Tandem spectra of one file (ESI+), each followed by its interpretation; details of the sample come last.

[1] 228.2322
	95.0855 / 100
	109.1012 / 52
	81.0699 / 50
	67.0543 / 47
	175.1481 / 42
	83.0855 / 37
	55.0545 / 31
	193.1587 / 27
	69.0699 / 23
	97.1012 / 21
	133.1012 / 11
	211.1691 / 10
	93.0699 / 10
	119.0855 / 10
Composition C14H30NO+; not identified further. RT 5.9 min.
Fragment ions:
m/z 55.0545 C4H7+ loss of C10H23NO
m/z 67.0543 C5H7+ loss of C9H23NO
m/z 69.0699 C5H9+ loss of C9H21NO
m/z 81.0699 C6H9+ loss of C8H21NO
m/z 83.0855 C6H11+ loss of C8H19NO
m/z 93.0699 C7H9+ loss of C7H21NO
m/z 95.0855 C7H11+ loss of C7H19NO
m/z 97.1012 C7H13+ loss of C7H17NO
m/z 109.1012 C8H13+ loss of C6H17NO

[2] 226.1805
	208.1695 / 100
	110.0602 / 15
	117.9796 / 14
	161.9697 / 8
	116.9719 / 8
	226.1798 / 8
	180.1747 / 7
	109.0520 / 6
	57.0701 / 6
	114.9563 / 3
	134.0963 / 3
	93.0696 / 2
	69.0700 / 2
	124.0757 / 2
Likely formula C13H23NO2 ([M+H]+, ion C13H24NO2+). RT 5.9 min.
Fragment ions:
m/z 57.0701 C4H9+ loss of C9H15NO2
m/z 110.0602 C6H8NO+ loss of C7H16O
m/z 180.1747 C12H22N+ loss of CH2O2
m/z 208.1695 C13H22NO+ loss of H2O
m/z 226.1798 precursor

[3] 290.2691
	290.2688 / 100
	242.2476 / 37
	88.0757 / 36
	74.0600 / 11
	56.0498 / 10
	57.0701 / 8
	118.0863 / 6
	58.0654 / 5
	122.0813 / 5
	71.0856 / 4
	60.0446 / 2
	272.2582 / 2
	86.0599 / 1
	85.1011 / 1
Composition C16H36NO3+; not identified further. Class: Organonitrogen compounds. RT 6.0 min.
Fragment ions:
m/z 56.0498 C3H6N+
m/z 57.0701 C4H9+
m/z 58.0654 C3H8N+
m/z 60.0446 C2H6NO+
m/z 71.0856 C5H11+
m/z 74.0600 C3H8NO+
m/z 88.0757 C4H10NO+
m/z 118.0863 C5H12NO2+ loss of C11H24O
m/z 122.0813 C4H12NO3+ loss of C12H24
m/z 242.2476 C15H32NO+ loss of CH4O2
m/z 272.2582 C16H34NO2+ loss of H2O
m/z 290.2688 precursor

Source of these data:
Species: Homo sapiens
Acquired on: Q Exactive
Treatment: after Trikafta
Clinical group: cystic fibrosis
Data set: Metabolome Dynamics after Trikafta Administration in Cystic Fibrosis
